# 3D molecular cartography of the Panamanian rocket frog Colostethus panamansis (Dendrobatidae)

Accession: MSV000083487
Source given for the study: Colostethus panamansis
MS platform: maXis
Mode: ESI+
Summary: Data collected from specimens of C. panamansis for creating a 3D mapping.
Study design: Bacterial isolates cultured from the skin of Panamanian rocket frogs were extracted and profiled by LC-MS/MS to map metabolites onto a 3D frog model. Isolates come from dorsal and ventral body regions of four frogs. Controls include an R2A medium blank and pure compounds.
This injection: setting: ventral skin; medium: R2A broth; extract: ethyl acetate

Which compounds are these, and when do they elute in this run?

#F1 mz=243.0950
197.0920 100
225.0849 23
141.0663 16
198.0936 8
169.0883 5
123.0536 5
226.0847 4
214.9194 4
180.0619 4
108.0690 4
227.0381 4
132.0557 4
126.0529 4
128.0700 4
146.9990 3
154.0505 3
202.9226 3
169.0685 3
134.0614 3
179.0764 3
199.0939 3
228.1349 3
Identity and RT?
Ion C10H15N2O5+, likely [M+H]+ of C10H14N2O5; structure open. Observed at 6.6 min.
Structure candidates for C10H14N2O5 [M+H]+, most likely first: O=C(O)CCC1NC(=O)C2CC(O)CN2C1=O (in silico), p=0.13; O=C(O)C(O)CC1NC(=O)C2CCCN2C1=O (in silico), p=0.03; none of these, p=0.84
Peak formulas, by exact mass: 123.0536: C6H7N2O+; 141.0663: C6H9N2O2+; 197.0920: C9H13N2O3+ (loss of CH2O2); 225.0849: C10H13N2O4+ (loss of H2O)

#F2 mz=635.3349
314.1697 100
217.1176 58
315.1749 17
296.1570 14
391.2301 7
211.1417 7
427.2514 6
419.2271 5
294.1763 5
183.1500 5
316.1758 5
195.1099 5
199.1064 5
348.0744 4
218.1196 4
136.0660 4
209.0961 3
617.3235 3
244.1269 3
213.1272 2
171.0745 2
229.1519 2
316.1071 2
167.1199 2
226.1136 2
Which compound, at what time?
Ion C30H47N6O9+, likely [M+H]+ of C30H46N6O9; structure open. Observed at 9.1 min.
Structure candidates for C30H46N6O9 [M+H]+, most likely first: CC(C)CC(NC(=O)C1CCCN1C(=O)C1CCC(=O)N1)C(=O)N1CCCC1C(=O)N1CCCC1C(=O)NC(C(=O)O)C(C)O (in silico), p=0.13; CCC(C)C(NC(=O)C1CCCN1C(=O)C1CCC(=O)N1)C(=O)N1CCCC1C(=O)N1CCCC1C(=O)NC(C(=O)O)C(C)O (in silico), p=0.03; none of these, p=0.84
Peak formulas, by exact mass: 183.1500: C10H19N2O+; 195.1099: C5H15N4O4+; 294.1763: C10H24N5O5+

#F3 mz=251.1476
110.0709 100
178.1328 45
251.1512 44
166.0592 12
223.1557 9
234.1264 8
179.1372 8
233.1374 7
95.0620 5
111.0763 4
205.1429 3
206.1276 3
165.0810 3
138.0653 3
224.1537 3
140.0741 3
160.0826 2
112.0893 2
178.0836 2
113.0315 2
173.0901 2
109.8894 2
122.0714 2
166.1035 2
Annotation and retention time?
Ion formula C12H19N4O2+; adduct and structure open. Observed at 5.9 min.
Peak formulas, by exact mass: 95.0620: C5H7N2+; 110.0709: C5H8N3+; 166.0592: C7H8N3O2+ (loss of C5H11N); 178.1328: C10H16N3+ (loss of C2H3NO2); 223.1557: C11H19N4O+ (loss of CO); 233.1374: C12H17N4O+ (loss of H2O); 234.1264: C12H16N3O2+ (loss of NH3); 251.1512: C12H19N4O2+ (precursor)

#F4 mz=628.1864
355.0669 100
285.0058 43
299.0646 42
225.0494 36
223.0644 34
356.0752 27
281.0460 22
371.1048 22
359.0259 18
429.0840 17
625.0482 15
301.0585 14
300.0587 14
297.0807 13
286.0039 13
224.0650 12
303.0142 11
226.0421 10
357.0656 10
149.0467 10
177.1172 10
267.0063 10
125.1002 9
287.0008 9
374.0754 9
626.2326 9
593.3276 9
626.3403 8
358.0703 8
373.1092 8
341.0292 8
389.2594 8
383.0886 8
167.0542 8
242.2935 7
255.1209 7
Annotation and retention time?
Ion formula C27H34NO16+; adduct and structure open. Observed at 12.2 min.
Peak formulas, by exact mass: 167.0542: C5H11O6+; 255.1209: C13H19O5+; 281.0460: C16H9O5+; 286.0039: C6H8NO12+; 297.0807: C10H17O10+; 300.0587: C8H14NO11+; 341.0292: C17H9O8+; 355.0669: C15H15O10+; 356.0752: C18H14NO7+; 357.0656: C11H17O13+; 359.0259: C13H11O12+; 373.1092: C16H21O10+; 374.0754: C14H16NO11+; 429.0840: C14H21O15+

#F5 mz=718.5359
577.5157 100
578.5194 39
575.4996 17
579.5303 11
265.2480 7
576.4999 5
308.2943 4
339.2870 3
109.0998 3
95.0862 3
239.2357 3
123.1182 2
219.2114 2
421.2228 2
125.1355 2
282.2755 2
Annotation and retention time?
PE 34:1, C39H76NO8P, [M+H]+; phosphatidylethanolamine by its class-specific fragments. Only the total of carbons and double bonds is known. Observed at 19.5 min.
Peak formulas, by exact mass: 308.2943: C20H38NO+; 576.4999: C36H66NO4+; 577.5157: C37H69O4+

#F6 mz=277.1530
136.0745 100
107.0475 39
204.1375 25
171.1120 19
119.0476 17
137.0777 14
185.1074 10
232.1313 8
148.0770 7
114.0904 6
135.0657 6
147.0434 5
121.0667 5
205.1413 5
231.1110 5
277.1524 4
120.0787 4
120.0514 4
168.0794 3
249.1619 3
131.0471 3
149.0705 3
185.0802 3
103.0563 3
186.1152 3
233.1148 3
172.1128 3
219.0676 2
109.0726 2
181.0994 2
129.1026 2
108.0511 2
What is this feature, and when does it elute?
Ion formula C15H21N2O3+; adduct and structure open. Observed at 9.1 min.
Peak formulas, by exact mass: 107.0475: C7H7O+; 114.0904: C6H12NO+; 119.0476: C8H7O+; 121.0667: C8H9O+; 136.0745: C8H10NO+; 147.0434: C9H7O2+; 148.0770: C9H10NO+; 171.1120: C8H15N2O2+; 185.1074: C12H13N2+ (loss of C3H8O3); 204.1375: C13H18NO+ (loss of C2H3NO2); 231.1110: C13H15N2O2+ (loss of C2H6O); 232.1313: C14H18NO2+ (loss of CH3NO); 277.1524: C15H21N2O3+ (precursor)

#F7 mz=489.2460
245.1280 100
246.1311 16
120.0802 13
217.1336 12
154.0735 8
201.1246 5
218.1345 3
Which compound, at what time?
Ion formula C28H33N4O4+; adduct and structure open. Observed at 9.3 min.
Peak formulas, by exact mass: 120.0802: C8H10N+; 201.1246: C9H17N2O3+; 217.1336: C13H17N2O+; 245.1280: C14H17N2O2+

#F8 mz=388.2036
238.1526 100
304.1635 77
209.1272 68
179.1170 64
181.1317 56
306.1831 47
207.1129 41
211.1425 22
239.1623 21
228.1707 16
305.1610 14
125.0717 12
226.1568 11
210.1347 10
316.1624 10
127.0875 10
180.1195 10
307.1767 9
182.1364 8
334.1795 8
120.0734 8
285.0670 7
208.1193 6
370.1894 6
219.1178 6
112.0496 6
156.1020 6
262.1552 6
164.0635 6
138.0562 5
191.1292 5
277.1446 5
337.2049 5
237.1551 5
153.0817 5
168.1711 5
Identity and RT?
Ion C21H27FN3O3+; neutral C21H26FN3O3, RDBE 10; structure open. Observed at 6.7 min.
Peak formulas, by exact mass: 112.0496: C4H6N3O+; 127.0875: C6H11N2O+; 153.0817: C8H10FN2+; 156.1020: C8H14NO2+; 181.1317: C10H17N2O+; 211.1425: C11H19N2O2+; 228.1707: C11H22N3O2+; 238.1526: C12H20N3O2+; 239.1623: C14H23O3+; 304.1635: C16H22N3O3+ (loss of C5H5F); 316.1624: C17H22N3O3+ (loss of C4H5F); 334.1795: C19H25FNO3+ (loss of C2H2N2); 370.1894: C21H25FN3O2+ (loss of H2O)

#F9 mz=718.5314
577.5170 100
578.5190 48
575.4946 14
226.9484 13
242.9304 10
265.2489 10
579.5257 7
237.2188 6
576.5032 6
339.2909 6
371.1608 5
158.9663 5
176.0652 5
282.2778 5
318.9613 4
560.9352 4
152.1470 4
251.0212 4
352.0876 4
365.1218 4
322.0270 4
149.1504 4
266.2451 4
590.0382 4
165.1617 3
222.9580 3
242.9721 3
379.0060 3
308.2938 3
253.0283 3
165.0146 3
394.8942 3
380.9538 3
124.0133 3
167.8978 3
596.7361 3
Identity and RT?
Ion formula C39H77NO8P+; adduct and structure open. Likely class: Glycerophospholipids. Observed at 20.5 min.
Peak formulas, by exact mass: 237.2188: C16H29O+; 282.2778: C18H36NO+; 339.2909: C21H39O3+; 577.5170: C37H69O4+

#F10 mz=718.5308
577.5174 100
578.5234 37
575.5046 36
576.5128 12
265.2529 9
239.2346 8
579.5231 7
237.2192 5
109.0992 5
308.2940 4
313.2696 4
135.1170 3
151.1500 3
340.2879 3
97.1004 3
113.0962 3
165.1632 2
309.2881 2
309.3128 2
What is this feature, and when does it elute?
Ion C39H77NO8P+, likely [M+H]+ of C39H76NO8P; structure open. Observed at 10.7 min.
Peak formulas, by exact mass: 237.2192: C16H29O+; 239.2346: C16H31O+; 265.2529: C18H33O+; 308.2940: C20H38NO+; 575.5046: C37H67O4+; 576.5128: C33H71NO4P+; 577.5174: C37H69O4+

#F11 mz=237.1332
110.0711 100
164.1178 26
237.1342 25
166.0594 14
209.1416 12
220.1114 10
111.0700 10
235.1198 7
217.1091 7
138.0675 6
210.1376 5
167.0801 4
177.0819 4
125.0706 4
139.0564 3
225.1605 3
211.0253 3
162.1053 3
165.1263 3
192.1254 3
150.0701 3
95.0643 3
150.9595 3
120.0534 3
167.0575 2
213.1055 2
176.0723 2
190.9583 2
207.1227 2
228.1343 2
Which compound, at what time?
Ion formula probably C11H17N4O2+. Observed at 3.1 min.
Peak formulas, by exact mass: 110.0711: C5H8N3+; 164.1178: C9H14N3+ (loss of C2H3NO2); 166.0594: C7H8N3O2+ (loss of C4H9N); 167.0801: C8H11N2O2+ (loss of C3H6N2); 209.1416: C10H17N4O+ (loss of CO); 237.1342: C11H17N4O2+ (precursor)
